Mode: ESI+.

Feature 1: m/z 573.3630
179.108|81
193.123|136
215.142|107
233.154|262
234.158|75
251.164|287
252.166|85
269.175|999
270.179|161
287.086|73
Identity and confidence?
The ion is C30H53O10+. Elutes at 3.1 min.
Peak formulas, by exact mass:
  179.108 C11H15O2+
  193.123 C12H17O2+
  215.142 C15H19O+
  233.154 C15H21O2+
  251.164 C15H23O3+
  269.175 C15H25O4+

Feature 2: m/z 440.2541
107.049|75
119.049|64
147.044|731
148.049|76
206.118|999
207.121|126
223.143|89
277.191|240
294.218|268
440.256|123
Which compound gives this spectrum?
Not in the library, but it fragments like Dicoumaroyl Spermidine (O=C(C=Cc1ccc(O)cc1)NCCCCNCCCNC(=O)C=Cc1ccc(O)cc1) offset by +2.0157 = +H2. That gives C25H33N3O4 ([M+H]+). Probably two more hydrogens (a reduced form); the site is not known. Treat the relationship as a lead only. Elutes at 3.7 min.
Peak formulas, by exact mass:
  119.049 C8H7O+
  147.044 C9H7O2+
  206.118 C12H16NO2+
  223.143 C12H19N2O2+
  277.191 C16H25N2O2+
  294.218 C16H28N3O2+
  440.256 precursor

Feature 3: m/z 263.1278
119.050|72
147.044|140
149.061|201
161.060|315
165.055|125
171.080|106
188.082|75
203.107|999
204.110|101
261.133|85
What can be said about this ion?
The ion is C15H19O4+. Elutes at 4.4 min.
Peak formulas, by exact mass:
  119.050 C8H7O+
  147.044 C9H7O2+
  149.061 C9H9O2+
  161.060 C10H9O2+
  165.055 C9H9O3+ (C6H10O lost)
  171.080 C12H11O+ (C3H8O3 lost)
  203.107 C13H15O2+ (C2H4O2 lost)

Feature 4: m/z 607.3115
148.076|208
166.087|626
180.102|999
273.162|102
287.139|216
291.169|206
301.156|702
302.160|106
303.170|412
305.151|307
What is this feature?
Ion C33H43N4O7+, likely [M+H]+ of C33H42N4O7; structure open. Elutes at 5.3 min.
Peak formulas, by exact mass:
  148.076 C9H10NO+
  166.087 C9H12NO2+
  180.102 C10H14NO2+
  273.162 C16H21N2O2+
  287.139 C16H19N2O3+
  301.156 C17H21N2O3+
  303.170 C17H23N2O3+
  305.151 C16H21N2O4+

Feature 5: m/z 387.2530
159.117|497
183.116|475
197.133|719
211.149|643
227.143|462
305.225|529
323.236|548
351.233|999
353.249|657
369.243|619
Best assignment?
The ion is C24H35O4+. Elutes at 5.1 min.
Peak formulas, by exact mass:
  159.117 C12H15+
  183.116 C14H15+
  197.133 C15H17+
  211.149 C16H19+
  227.143 C16H19O+
  305.225 C23H29+ (CH6O4 lost)
  323.236 C23H31O+ (CH2O2 + H2O lost)
  351.233 C24H31O2+ (2 H2O lost)
  369.243 C24H33O3+ (H2O lost)

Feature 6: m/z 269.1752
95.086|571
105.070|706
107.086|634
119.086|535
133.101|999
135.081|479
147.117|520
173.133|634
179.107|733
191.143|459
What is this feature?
The ion is C15H25O4+. Elutes at 3.1 min.
Peak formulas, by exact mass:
  95.086 C7H11+
  105.070 C8H9+
  107.086 C8H11+
  119.086 C9H11+
  133.101 C10H13+
  135.081 C9H11O+
  147.117 C11H15+
  173.133 C13H17+ (C2H8O4 lost)
  179.107 C11H15O2+ (C4H10O2 lost)
  191.143 C13H19O+ (C2H6O3 lost)

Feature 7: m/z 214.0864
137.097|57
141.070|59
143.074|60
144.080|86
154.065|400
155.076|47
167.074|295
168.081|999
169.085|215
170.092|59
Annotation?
Ion C13H12NO2+, likely [M+H]+ of C13H11NO2; structure open. Elutes at 1.9 min.
Peak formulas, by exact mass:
  141.070 C11H9+ (C2H3NO2 lost)
  144.080 C10H10N+ (C3H2O2 lost)
  154.065 C11H8N+ (C2H4O2 lost)
  168.081 C12H10N+ (CH2O2 lost)
Candidates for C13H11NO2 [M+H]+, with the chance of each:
  5-(1H-indol-3-yl)penta-2,4-dienoic acid, O=C(O)C=CC=Cc1c[nH]c2ccccc12: 0.07
  2-(3H-pyrrolo[1,2-a]indol-3-yl)acetic acid, O=C(O)CC1C=Cn2c1cc1ccccc12: 0.05
  none of these: 0.88

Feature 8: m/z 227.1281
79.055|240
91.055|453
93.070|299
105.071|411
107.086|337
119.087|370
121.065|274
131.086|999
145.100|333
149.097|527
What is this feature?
[M+H]+ of C12H18O4. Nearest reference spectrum 12-hydroxyjasmonic acid, O=C(O)CC1CCC(=O)C1CC=CCCO; the fit is partial, so an isomer is as likely. Elutes at 3.3 min.
Peak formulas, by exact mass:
  79.055 C6H7+
  91.055 C7H7+
  93.070 C7H9+
  105.071 C8H9+
  107.086 C8H11+
  119.087 C9H11+
  121.065 C8H9O+
  131.086 C10H11+ (C2H8O4 lost)
  145.100 C11H13+ (CH6O4 lost)
  149.097 C10H13O+ (C2H6O3 lost)

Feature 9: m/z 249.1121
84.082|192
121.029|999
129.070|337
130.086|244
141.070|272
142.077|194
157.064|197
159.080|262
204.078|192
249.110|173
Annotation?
Formula only (level 4): ion C14H17O4+; adduct uncertain. Elutes at 3.8 min.
Peak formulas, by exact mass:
  121.029 C7H5O2+
  129.070 C10H9+
  141.070 C11H9+
  157.064 C11H9O+ (C3H8O3 lost)
  159.080 C11H11O+ (C3H6O3 lost)
  249.110 precursor

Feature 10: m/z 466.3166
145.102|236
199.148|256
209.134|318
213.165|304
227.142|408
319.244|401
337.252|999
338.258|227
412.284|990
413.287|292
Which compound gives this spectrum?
Formula C26H43NO6, ion [M+H]+. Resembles glycocholic acid (CC(CCC(=O)NCC(=O)O)C1CCC2C3C(O)CC4CC(O)CCC4(C)C3CC(O)C12C) but not peak for peak; possibly an isomer. Could also be glycohyocholic acid (CC(CCC(=O)NCC(=O)O)C1CCC2C3C(O)C(O)C4CC(O)CCC4(C)C3CCC12C). Elutes at 5.3 min.
Peak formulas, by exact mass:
  145.102 C11H13+
  199.148 C15H19+
  209.134 C16H17+
  213.165 C16H21+
  227.142 C16H19O+
  319.244 C24H31+
  337.252 C24H33O+
  412.284 C26H38NO3+ (3 H2O lost)

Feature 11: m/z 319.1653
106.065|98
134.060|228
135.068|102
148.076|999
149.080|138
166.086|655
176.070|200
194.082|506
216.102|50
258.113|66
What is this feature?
Ion C17H23N2O4+, likely [M+H]+ of C17H22N2O4; structure open. Elutes at 4.3 min.
Peak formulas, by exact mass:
  106.065 C7H8N+
  134.060 C8H8NO+
  148.076 C9H10NO+
  166.086 C9H12NO2+
  176.070 C10H10NO2+
  194.082 C10H12NO3+
  216.102 C13H14NO2+
  258.113 C15H16NO3+ (C2H7NO lost)

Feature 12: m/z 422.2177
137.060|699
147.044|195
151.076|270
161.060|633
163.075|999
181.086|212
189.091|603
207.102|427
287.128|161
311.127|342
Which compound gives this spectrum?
Ion C22H32NO7+, likely [M+NH4]+ of C22H28O7; structure open. Elutes at 3.6 min.
Peak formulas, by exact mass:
  147.044 C9H7O2+
  151.076 C9H11O2+
  161.060 C10H9O2+
  163.075 C10H11O2+
  181.086 C10H13O3+
  189.091 C12H13O2+
  207.102 C12H15O3+
  287.128 C17H19O4+
  311.127 C19H19O4+

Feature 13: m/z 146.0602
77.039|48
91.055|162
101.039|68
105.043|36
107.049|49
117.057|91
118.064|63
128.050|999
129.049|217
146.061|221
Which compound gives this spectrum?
The ion is C9H8NO+. Elutes at 2.9 min.
Peak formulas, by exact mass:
  77.039 C6H5+ (C3H3NO lost)
  91.055 C7H7+ (C2HNO lost)
  101.039 C8H5+ (CH3NO lost)
  107.049 C7H7O+ (C2HN lost)
  118.064 C8H8N+ (CO lost)
  128.050 C9H6N+ (H2O lost)
  146.061 precursor

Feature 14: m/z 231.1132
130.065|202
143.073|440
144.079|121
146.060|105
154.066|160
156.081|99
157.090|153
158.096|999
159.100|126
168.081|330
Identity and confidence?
[M+H]+, C13H14N2O2, CC1NC(C(=O)O)Cc2c1[nH]c1ccccc21, Tetrahydroharman-3-carboxylic acid [level 2]. Elutes at 2.6 min.
Peak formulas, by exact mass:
  130.065 C9H8N+ indolylmethyl (quinolinium)
  146.060 C9H8NO+ (C4H7NO lost)
  154.066 C11H8N+ (C2H7NO2 lost)
  156.081 C11H10N+ (C2H5NO2 lost)
  158.096 C11H12N+ (C2H3NO2 lost)
  168.081 C12H10N+ (CH5NO2 lost)

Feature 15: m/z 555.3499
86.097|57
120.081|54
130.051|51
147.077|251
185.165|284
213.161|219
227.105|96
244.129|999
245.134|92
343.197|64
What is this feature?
Ion C26H47N6O7+, likely [M+H]+ of C26H46N6O7; structure open. Elutes at 3.4 min.
Peak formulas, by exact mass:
  86.097 C5H12N+
  120.081 C8H10N+
  130.051 C5H8NO3+
  147.077 C5H11N2O3+
  185.165 C10H21N2O+
  213.161 C11H21N2O2+
  244.129 C10H18N3O4+

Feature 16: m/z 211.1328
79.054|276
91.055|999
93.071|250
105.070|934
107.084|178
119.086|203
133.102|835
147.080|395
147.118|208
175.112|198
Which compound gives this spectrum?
Ion C12H19O3+, likely [M+H]+ of C12H18O3; structure open. Elutes at 3.5 min.
Peak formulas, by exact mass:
  79.054 C6H7+
  91.055 C7H7+
  93.071 C7H9+
  105.070 C8H9+
  107.084 C8H11+
  119.086 C9H11+ (C3H8O3 lost)
  133.102 C10H13+ (C2H6O3 lost)
  147.080 C10H11O+ (C2H8O2 lost)
  147.118 C11H15+ (CH2O2 + H2O lost)
  175.112 C12H15O+ (2 H2O lost)
Candidates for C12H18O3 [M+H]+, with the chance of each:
  Jasmonic acid, CCC=CCC1C(=O)CCC1CC(=O)O: 0.16
  none of these: 0.84

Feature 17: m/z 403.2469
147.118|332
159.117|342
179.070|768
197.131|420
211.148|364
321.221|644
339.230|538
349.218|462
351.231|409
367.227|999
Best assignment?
Tentative: Dehydrocholic acid (C24H34O5, [M+H]+), C(CC(=O)O)C(C)C1CCC2C3C(=O)CC4CC(=O)CCC4(C)C3CC(=O)C12C, or a close isomer. Elutes at 5.2 min.
Peak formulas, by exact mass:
  147.118 C11H15+
  159.117 C12H15+
  211.148 C16H19+
  321.221 C23H29O+ (CH6O4 lost)
  339.230 C23H31O2+ (CH2O2 + H2O lost)
  349.218 C24H29O2+ (3 H2O lost)
  367.227 C24H31O3+ (2 H2O lost)

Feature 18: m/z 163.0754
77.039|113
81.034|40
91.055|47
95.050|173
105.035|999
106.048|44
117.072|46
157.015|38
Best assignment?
The ion is C10H11O2+. Elutes at 5.0 min.
Peak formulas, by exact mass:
  77.039 C6H5+ (C4H6O2 lost)
  81.034 C5H5O+ (C5H6O lost)
  91.055 C7H7+ (C3H4O2 lost)
  95.050 C6H7O+ (C4H4O lost)
  105.035 C7H5O+ (C3H6O lost)

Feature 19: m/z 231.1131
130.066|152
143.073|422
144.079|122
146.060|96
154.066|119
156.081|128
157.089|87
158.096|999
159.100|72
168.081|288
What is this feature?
Neutral formula C13H14N2O2 ([M+H]+); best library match Tetrahydroharman-3-carboxylic acid, SMILES OC(=O)C1Cc2c([nH]c3ccccc23)C(C)N1. Elutes at 1.9 min.
Peak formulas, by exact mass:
  130.066 C9H8N+ indolylmethyl (quinolinium)
  146.060 C9H8NO+ (C4H7NO lost)
  154.066 C11H8N+ (C2H7NO2 lost)
  156.081 C11H10N+ (C2H5NO2 lost)
  158.096 C11H12N+ (C2H3NO2 lost)
  168.081 C12H10N+ (CH5NO2 lost)

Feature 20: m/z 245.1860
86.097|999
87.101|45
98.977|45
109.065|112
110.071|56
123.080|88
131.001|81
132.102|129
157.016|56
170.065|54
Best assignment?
Ion C12H25N2O3+, likely [M+H]+ of C12H24N2O3; structure open. Elutes at 2.5 min.
Peak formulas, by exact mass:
  86.097 C5H12N+
  109.065 C7H9O+
  132.102 C6H14NO2+
Candidates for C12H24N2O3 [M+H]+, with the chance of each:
  Isoleucylisoleucine, CCC(C)C(N)C(=O)NC(C(=O)O)C(C)CC: 0.06
  Leucylleucine, CC(C)CC(N)C(=O)NC(CC(C)C)C(=O)O: 0.05
  H-Leu-Ile-OH, CCC(C)C(NC(=O)C(N)CC(C)C)C(=O)O: 0.05
  H-Ile-Leu-OH, CCC(C)C(N)C(=O)NC(CC(C)C)C(=O)O: 0.04
  none of these: 0.80

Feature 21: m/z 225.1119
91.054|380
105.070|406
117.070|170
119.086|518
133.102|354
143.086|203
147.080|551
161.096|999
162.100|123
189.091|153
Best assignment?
Level 3: related to the [M+H]+ ion of 8-hydroxy-4-(propan-2-ylidene)-10-oxatricyclo[7.2.1.01,5]dodecane-8-carboxylic acid, CC(C)=C1CCC23COC(C2)C(O)(C(=O)O)CCC13, with -C3H6 (-42.0470 Da). So [M+H]+ of C12H16O4. The scaffold is a hypothesis. Elutes at 3.5 min.
Peak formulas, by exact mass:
  91.054 C7H7+
  105.070 C8H9+
  117.070 C9H9+
  119.086 C9H11+
  133.102 C10H13+ (C2H4O4 lost)
  143.086 C11H11+ (CH6O4 lost)
  147.080 C10H11O+ (C2H6O3 lost)
  161.096 C11H13O+ (CH2O2 + H2O lost)
  189.091 C12H13O2+ (2 H2O lost)

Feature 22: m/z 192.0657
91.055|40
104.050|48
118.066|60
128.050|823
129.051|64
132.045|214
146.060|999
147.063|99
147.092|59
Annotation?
Neutral formula C10H9NO3 ([M+H]+); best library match (2-oxo-2,3-dihydro-1H-indol-3-yl)acetic acid, SMILES O=C(O)CC1C(O)=Nc2ccccc21. Alternative with the same formula: 2-oxo-1,2,3,4-tetrahydroquinoline-4-carboxylic acid (O=C1CC(C(=O)O)c2ccccc2N1). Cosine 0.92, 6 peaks. Elutes at 2.9 min.
Peak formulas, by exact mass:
  91.055 C7H7+
  104.050 C7H6N+ (C3H4O3 lost)
  118.066 C8H8N+ (C2H2O3 lost)
  128.050 C9H6N+ (CH2O2 + H2O lost)
  132.045 C8H6NO+ (C2H4O2 lost)
  146.060 C9H8NO+ (CH2O2 lost)

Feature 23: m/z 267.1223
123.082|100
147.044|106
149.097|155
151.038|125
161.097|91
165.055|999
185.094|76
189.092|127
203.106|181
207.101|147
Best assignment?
The ion is C14H19O5+. Elutes at 4.4 min.
Peak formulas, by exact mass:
  147.044 C9H7O2+
  149.097 C10H13O+
  151.038 C8H7O3+
  161.097 C11H13O+
  165.055 C9H9O3+
  189.092 C12H13O2+ (C2H6O3 lost)
  203.106 C13H15O2+ (CH2O2 + H2O lost)
  207.101 C12H15O3+ (C2H4O2 lost)

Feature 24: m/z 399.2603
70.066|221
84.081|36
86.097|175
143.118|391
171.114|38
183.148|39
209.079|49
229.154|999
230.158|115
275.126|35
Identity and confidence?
Ion C19H35N4O5+, likely [M+H]+ of C19H34N4O5; structure open. Elutes at 3.9 min.
Peak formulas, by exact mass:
  70.066 C4H8N+
  86.097 C5H12N+
  143.118 C7H15N2O+
  229.154 C11H21N2O3+
Candidates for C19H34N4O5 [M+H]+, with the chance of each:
  CCC(C)C(NC(=O)C1CCCN1C(=O)C(NC(=O)C(C)N)C(C)C)C(=O)O: 0.18
  CCC(C)C(NC(=O)C1CCCN1C(=O)C(NC(=O)CN)C(C)CC)C(=O)O (in silico): 0.03
  none of these: 0.79

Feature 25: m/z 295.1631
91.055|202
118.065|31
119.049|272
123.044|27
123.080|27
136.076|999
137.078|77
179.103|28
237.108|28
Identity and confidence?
Level 3: C15H22N2O4 | [M+H]+ | H-Tyr-Leu-OH or isomer | CC(C)CC(NC(=O)C(N)Cc1ccc(O)cc1)C(=O)O The isomer H-Tyr-Ile-OH (CCC(C)C(NC(=O)C(N)Cc1ccc(O)cc1)C(=O)O) fits about as well. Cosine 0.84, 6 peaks. Elutes at 2.2 min.
Peak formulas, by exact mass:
  91.055 C7H7+
  119.049 C8H7O+
  136.076 C8H10NO+

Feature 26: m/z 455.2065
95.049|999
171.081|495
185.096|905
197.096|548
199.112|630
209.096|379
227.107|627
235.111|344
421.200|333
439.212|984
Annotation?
The ion is C26H31O7+. Elutes at 5.2 min.
Peak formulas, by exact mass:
  95.049 C6H7O+
  171.081 C12H11O+
  185.096 C13H13O+
  197.096 C14H13O+
  199.112 C14H15O+
  209.096 C15H13O+
  227.107 C15H15O2+
  235.111 C17H15O+

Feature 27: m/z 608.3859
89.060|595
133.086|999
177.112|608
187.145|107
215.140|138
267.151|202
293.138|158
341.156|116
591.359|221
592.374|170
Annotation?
C26H54O14, seen as [M+NH4]+; assigned to HO-PEG13-OH, OCCOCCOCCOCCOCCOCCOCCOCCOCCOCCOCCOCCOCCO. Elutes at 3.9 min.
Peak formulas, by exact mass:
  89.060 C4H9O2+ from *CCOCCO
  133.086 C6H13O3+ from *CCOCCOCCO
  177.112 C8H17O4+ from *CCOCCOCCOCCO
  293.138 C16H21O5+
  591.359 C26H55O14+ (NH3 lost)
Candidates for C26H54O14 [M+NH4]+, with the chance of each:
  HO-PEG13-OH, OCCOCCOCCOCCOCCOCCOCCOCCOCCOCCOCCOCCOCCO: 1.00
  none of these: 0.00

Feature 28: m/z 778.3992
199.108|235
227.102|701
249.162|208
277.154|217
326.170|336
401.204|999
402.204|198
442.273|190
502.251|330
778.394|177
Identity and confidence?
Ion C36H56N7O12+, likely [M+H]+ of C36H55N7O12; structure open. Elutes at 3.6 min.
Peak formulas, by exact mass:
  199.108 C9H15N2O3+
  227.102 C10H15N2O4+
  249.162 C14H21N2O2+
  277.154 C15H21N2O3+
  778.394 precursor

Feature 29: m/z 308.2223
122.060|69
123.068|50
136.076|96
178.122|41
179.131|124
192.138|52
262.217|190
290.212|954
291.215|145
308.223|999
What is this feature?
Ion C18H30NO3+, likely [M+H]+ of C18H29NO3; structure open. Class: Pyridines and derivatives. Elutes at 4.7 min.
Peak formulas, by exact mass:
  122.060 C7H8NO+
  136.076 C8H10NO+
  178.122 C11H16NO+
  192.138 C12H18NO+
  262.217 C17H28NO+ (CH2O2 lost)
  290.212 C18H28NO2+ (H2O lost)
  308.223 precursor

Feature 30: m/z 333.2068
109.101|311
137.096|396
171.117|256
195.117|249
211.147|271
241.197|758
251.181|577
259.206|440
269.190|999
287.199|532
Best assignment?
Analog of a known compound (C=CC1(C)CC(O)C2(CCC3C(C)(C(=O)O)CCCC3(C)C2=O)C1); mass difference -2.0157, -H2. Formula C20H28O4, [M+H]+. Treat the relationship as a lead only. Elutes at 4.0 min.
Peak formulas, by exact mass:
  109.101 C8H13+
  137.096 C9H13O+
  171.117 C13H15+
  211.147 C16H19+
  241.197 C18H25+ (C2H4O4 lost)
  251.181 C19H23+ (CH6O4 lost)
  269.190 C19H25O+ (CH2O2 + H2O lost)
  287.199 C19H27O2+ (CH2O2 lost)

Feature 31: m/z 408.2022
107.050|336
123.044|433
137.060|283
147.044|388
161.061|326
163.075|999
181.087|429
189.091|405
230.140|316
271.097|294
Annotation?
The ion is C21H30NO7+. Elutes at 3.1 min.
Peak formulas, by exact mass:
  107.050 C7H7O+
  147.044 C9H7O2+
  161.061 C10H9O2+
  163.075 C10H11O2+
  181.087 C10H13O3+
  189.091 C12H13O2+
  230.140 C11H20NO4+

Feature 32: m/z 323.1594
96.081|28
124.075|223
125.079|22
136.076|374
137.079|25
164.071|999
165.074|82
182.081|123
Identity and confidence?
The ion is C16H23N2O5+. Elutes at 3.7 min.
Peak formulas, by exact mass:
  124.075 C7H10NO+
  136.076 C8H10NO+
  164.071 C9H10NO2+
  182.081 C9H12NO3+

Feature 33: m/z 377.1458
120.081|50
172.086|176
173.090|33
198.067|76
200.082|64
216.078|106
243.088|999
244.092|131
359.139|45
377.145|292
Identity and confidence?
C17H20N4O6, [M+H]+: Riboflavin or an isomer (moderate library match). Cc1cc2nc3c(=O)[nH]c(=O)nc-3n(CC(O)C(O)C(O)CO)c2cc1C. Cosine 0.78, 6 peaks. Elutes at 3.3 min.
Peak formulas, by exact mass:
  172.086 C10H10N3+
  198.067 C11H8N3O+
  200.082 C11H10N3O+
  377.145 precursor

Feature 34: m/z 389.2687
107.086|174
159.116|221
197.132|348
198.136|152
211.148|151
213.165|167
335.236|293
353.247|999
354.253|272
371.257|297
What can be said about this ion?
The ion is C24H37O4+. Elutes at 4.9 min.
Peak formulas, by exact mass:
  107.086 C8H11+
  159.116 C12H15+
  197.132 C15H17+
  211.148 C16H19+
  213.165 C16H21+
  335.236 C24H31O+ (3 H2O lost)
  353.247 C24H33O2+ (2 H2O lost)
  371.257 C24H35O3+ (H2O lost)

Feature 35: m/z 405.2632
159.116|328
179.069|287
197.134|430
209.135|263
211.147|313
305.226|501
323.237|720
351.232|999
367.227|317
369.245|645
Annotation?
Formula C24H36O5, ion [M+H]+. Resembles 3a-7,12-diketo-cholanic-acid (C(=O)(O)CCC(C)C1CCC2C3C(=O)CC4CC(O)CCC4(C)C3CC(=O)C12C) but not peak for peak; possibly an isomer. Elutes at 5.2 min.
Peak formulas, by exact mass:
  159.116 C12H15+
  197.134 C15H17+
  209.135 C16H17+
  211.147 C16H19+
  305.226 C23H29+
  323.237 C23H31O+ (CH6O4 lost)
  351.232 C24H31O2+ (3 H2O lost)
  369.245 C24H33O3+ (2 H2O lost)

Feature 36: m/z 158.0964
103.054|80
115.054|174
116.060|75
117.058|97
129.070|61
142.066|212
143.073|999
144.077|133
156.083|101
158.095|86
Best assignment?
The ion is C11H12N+. May be an in-source fragment. Elutes at 1.9 min.
Peak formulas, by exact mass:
  103.054 C8H7+ (C3H5N lost)
  115.054 C9H7+ (C2H5N lost)
  129.070 C10H9+ (CH3N lost)
  142.066 C10H8N+ (CH4 lost)
  158.095 precursor

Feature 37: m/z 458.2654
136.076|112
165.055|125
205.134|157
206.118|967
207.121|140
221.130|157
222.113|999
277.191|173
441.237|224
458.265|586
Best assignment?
Ion C25H36N3O5+, likely [M+H]+ of C25H35N3O5; structure open. Elutes at 3.4 min.
Peak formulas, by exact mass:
  136.076 C8H10NO+
  165.055 C9H9O3+
  205.134 C12H17N2O+
  206.118 C12H16NO2+
  221.130 C12H17N2O2+
  222.113 C12H16NO3+
  277.191 C16H25N2O2+
  441.237 C25H33N2O5+ (NH3 lost)
  458.265 precursor

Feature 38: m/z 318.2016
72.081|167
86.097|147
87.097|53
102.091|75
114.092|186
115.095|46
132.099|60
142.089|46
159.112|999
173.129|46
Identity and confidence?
Ion C14H28N3O5+, likely [M+H]+ of C14H27N3O5; structure open. Elutes at 2.6 min.
Peak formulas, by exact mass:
  72.081 C4H10N+
  86.097 C5H12N+
  102.091 C5H12NO+
  114.092 C6H12NO+
  159.112 C7H15N2O2+
  173.129 C8H17N2O2+
Candidates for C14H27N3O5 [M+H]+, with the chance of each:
  Ser-Val-Leu, CC(C)CC(NC(=O)C(NC(=O)C(N)CO)C(C)C)C(=O)O: 0.08
  Ser-Val-Ile, CCC(C)C(NC(=O)C(NC(=O)C(N)CO)C(C)C)C(=O)O: 0.05
  none of these: 0.87

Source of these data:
Sample origin: Homo sapiens
MS platform: maXis
Study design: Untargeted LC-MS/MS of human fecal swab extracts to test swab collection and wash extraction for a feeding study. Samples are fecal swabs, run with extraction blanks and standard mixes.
This injection: method: C18 RP-UHPLC, positive ESI, Bruker maXis Impact HD; material: feces (swab extract); extract: 90% ethanol, resuspended in 50% methanol
Dataset: feeding study
Accession: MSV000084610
